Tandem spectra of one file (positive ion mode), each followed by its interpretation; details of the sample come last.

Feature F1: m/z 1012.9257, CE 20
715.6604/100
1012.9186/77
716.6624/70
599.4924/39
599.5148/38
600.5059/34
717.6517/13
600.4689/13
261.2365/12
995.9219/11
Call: Composition C65H122NO6+; not identified further. Likely class: Glycerolipids. Observed at 659 s.
Peaks: 715.6604 C47H87O4+ | 716.6624 C46H86NO4+ | 1012.9186 precursor

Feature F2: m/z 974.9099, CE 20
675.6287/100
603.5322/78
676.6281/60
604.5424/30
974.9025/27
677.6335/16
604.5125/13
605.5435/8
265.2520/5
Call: Composition C62H120NO6+; not identified further. Likely class: Glycerolipids. Observed at 659 s.
Peaks: 265.2520 C18H33O+ | 603.5322 C39H71O4+ | 675.6287 C44H83O4+ | 676.6281 C43H82NO4+ | 974.9025 precursor

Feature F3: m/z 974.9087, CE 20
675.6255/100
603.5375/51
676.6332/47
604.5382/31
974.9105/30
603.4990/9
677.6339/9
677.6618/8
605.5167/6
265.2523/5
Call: triacylglycerol; TG 59:2; C62H116O6; [M+NH4]+. Observed at 660 s.
Peaks: 265.2523 C18H33O+ | 603.5375 C39H71O4+ | 605.5167 C38H69O5+ | 675.6255 C44H83O4+ | 974.9105 precursor

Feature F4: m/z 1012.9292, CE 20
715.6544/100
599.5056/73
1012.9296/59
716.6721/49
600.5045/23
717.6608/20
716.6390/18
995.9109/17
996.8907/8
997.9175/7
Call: Composition C65H122NO6+; not identified further. Likely class: Glycerolipids. Observed at 660 s.
Peaks: 599.5056 C39H67O4+ | 600.5045 C38H66NO4+ | 715.6544 C47H87O4+ | 716.6721 C43H90NO6+ | 996.8907 C64H118NO6+ | 1012.9296 precursor

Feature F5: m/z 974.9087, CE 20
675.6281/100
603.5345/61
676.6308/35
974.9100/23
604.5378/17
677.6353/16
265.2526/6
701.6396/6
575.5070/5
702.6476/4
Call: [M+NH4]+ of TG 59:2, C62H116O6 (rule-based lipid annotation). Only the total of carbons and double bonds is known. Observed at 660 s.
Peaks: 265.2526 C18H33O+ | 575.5070 C37H67O4+ | 603.5345 C39H71O4+ | 675.6281 C44H83O4+ | 701.6396 C46H85O4+ | 974.9100 precursor

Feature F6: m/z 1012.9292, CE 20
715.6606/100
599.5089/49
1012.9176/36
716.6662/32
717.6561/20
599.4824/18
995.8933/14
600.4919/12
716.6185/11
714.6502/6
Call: Composition C65H122NO6+; not identified further. Likely class: Glycerolipids. Observed at 660 s.
Peaks: 599.5089 C39H67O4+ | 715.6606 C47H87O4+ | 716.6185 C45H82NO5+ | 995.8933 C65H119O6+ | 1012.9176 precursor

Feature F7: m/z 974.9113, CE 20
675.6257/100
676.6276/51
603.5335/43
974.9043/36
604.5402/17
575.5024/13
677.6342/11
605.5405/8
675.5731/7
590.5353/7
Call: Composition C62H120NO6+; not identified further. Likely class: Glycerolipids. Observed at 661 s.
Peaks: 575.5024 C37H67O4+ | 590.5353 C34H72NO6+ | 603.5335 C39H71O4+ | 675.6257 C44H83O4+ | 676.6276 C43H82NO4+ | 974.9043 precursor

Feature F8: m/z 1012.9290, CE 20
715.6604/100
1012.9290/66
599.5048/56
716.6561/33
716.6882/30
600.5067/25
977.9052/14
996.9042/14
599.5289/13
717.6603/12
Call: Composition C65H122NO6+; not identified further. Likely class: Glycerolipids. Observed at 661 s.
Peaks: 599.5048 C39H67O4+ | 599.5289 C36H71O6+ | 715.6604 C47H87O4+ | 716.6561 C46H86NO4+ | 716.6882 C47H90NO3+ | 996.9042 C64H118NO6+ | 1012.9290 precursor

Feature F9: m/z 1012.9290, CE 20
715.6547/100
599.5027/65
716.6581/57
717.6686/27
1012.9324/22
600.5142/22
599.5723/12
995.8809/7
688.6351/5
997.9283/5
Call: Composition C65H122NO6+; not identified further. Likely class: Glycerolipids. Observed at 661 s.
Peaks: 599.5027 C39H67O4+ | 599.5723 C41H75O2+ | 600.5142 C35H70NO6+ | 715.6547 C47H87O4+ | 716.6581 C46H86NO4+ | 717.6686 C47H89O4+ | 1012.9324 precursor

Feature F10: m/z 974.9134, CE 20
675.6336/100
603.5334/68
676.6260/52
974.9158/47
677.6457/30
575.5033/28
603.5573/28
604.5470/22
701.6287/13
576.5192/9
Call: Composition C62H120NO6+; not identified further. Likely class: Glycerolipids. Observed at 662 s.
Peaks: 575.5033 C37H67O4+ | 576.5192 C33H70NO6+ | 603.5334 C39H71O4+ | 603.5573 C36H75O6+ | 604.5470 C35H74NO6+ | 675.6336 C44H83O4+ | 676.6260 C43H82NO4+ | 677.6457 C44H85O4+ | 974.9158 precursor

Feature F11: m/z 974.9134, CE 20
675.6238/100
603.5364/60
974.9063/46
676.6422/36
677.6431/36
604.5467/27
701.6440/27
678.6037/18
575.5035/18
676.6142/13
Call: Composition C62H120NO6+; not identified further. Likely class: Glycerolipids. Observed at 662 s.
Peaks: 575.5035 C37H67O4+ | 603.5364 C39H71O4+ | 604.5467 C35H74NO6+ | 675.6238 C44H83O4+ | 677.6431 C44H85O4+ | 678.6037 C42H80NO5+ | 701.6440 C46H85O4+ | 974.9063 precursor

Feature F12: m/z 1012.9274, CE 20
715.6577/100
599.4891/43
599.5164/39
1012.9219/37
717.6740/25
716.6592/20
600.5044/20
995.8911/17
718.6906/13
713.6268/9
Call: Composition C65H122NO6+; not identified further. Likely class: Glycerolipids. Observed at 662 s.
Peaks: 600.5044 C38H66NO4+ | 715.6577 C47H87O4+ | 717.6740 C47H89O4+ | 1012.9219 precursor

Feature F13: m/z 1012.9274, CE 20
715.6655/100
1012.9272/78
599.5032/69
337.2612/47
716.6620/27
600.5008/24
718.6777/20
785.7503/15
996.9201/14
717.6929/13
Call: Composition C65H122NO6+; not identified further. Likely class: Glycerolipids. Observed at 663 s.
Peaks: 599.5032 C39H67O4+ | 600.5008 C38H66NO4+ | 715.6655 C47H87O4+ | 716.6620 C46H86NO4+ | 718.6777 C46H88NO4+ | 1012.9272 precursor

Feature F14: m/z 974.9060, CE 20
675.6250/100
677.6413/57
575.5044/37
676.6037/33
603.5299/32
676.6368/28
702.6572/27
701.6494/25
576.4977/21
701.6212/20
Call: Composition C62H120NO6+; not identified further. Likely class: Glycerolipids. Observed at 663 s.
Peaks: 575.5044 C37H67O4+ | 576.4977 C36H66NO4+ | 603.5299 C39H71O4+ | 675.6250 C44H83O4+ | 677.6413 C44H85O4+ | 701.6494 C46H85O4+ | 702.6572 C42H88NO6+

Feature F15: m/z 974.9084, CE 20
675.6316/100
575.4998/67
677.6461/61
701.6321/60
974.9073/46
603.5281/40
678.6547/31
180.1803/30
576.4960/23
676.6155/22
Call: Composition C62H120NO6+; not identified further. Likely class: Glycerolipids. Observed at 663 s.
Peaks: 575.4998 C37H67O4+ | 576.4960 C36H66NO4+ | 675.6316 C44H83O4+ | 677.6461 C44H85O4+ | 974.9073 precursor

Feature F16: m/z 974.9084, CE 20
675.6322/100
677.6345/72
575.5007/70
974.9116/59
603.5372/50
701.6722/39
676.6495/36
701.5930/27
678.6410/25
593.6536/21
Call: Composition C62H120NO6+; not identified further. Likely class: Glycerolipids. Observed at 663 s.
Peaks: 575.5007 C37H67O4+ | 603.5372 C39H71O4+ | 675.6322 C44H83O4+ | 678.6410 C43H84NO4+ | 701.6722 C43H89O6+ | 974.9116 precursor

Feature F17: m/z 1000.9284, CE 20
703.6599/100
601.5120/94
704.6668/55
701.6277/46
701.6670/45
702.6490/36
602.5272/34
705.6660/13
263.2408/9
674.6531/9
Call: Composition C64H122NO6+; not identified further. Likely class: Glycerolipids. Observed at 665 s.
Peaks: 701.6670 C43H89O6+ | 703.6599 C46H87O4+

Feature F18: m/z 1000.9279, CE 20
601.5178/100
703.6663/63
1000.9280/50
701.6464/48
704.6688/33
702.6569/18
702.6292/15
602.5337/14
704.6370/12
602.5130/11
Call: [M+NH4]+ of TG 61:3, C64H118O6 (rule-based lipid annotation). Sum composition; the individual chains are not resolved. Observed at 665 s.
Peaks: 601.5178 C39H69O4+ | 602.5130 C38H68NO4+ | 602.5337 C35H72NO6+ | 701.6464 C46H85O4+ | 702.6569 C42H88NO6+ | 703.6663 C46H87O4+ | 1000.9280 precursor

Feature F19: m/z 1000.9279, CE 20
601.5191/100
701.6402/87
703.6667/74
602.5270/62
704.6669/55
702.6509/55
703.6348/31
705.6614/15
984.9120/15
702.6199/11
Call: triacylglycerol; TG 61:3; C64H118O6; [M+NH4]+. Observed at 665 s.
Peaks: 601.5191 C39H69O4+ | 701.6402 C46H85O4+ | 703.6667 C46H87O4+

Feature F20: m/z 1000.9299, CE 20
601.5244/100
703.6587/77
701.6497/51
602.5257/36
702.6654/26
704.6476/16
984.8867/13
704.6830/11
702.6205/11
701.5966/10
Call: Composition C64H122NO6+; not identified further. Observed at 666 s.
Peaks: 601.5244 C39H69O4+ | 701.6497 C46H85O4+ | 702.6654 C42H88NO6+ | 703.6587 C46H87O4+ | 984.8867 C63H118NO6+

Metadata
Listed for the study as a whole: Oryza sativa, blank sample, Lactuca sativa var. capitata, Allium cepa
Mass spectrometer: Waters Xevo G2 Q-Tof
This injection: tissue: seed; organism: Fagopyrum esculentum
Study: Food lipidomics for 155 agricultural plant products
Accession: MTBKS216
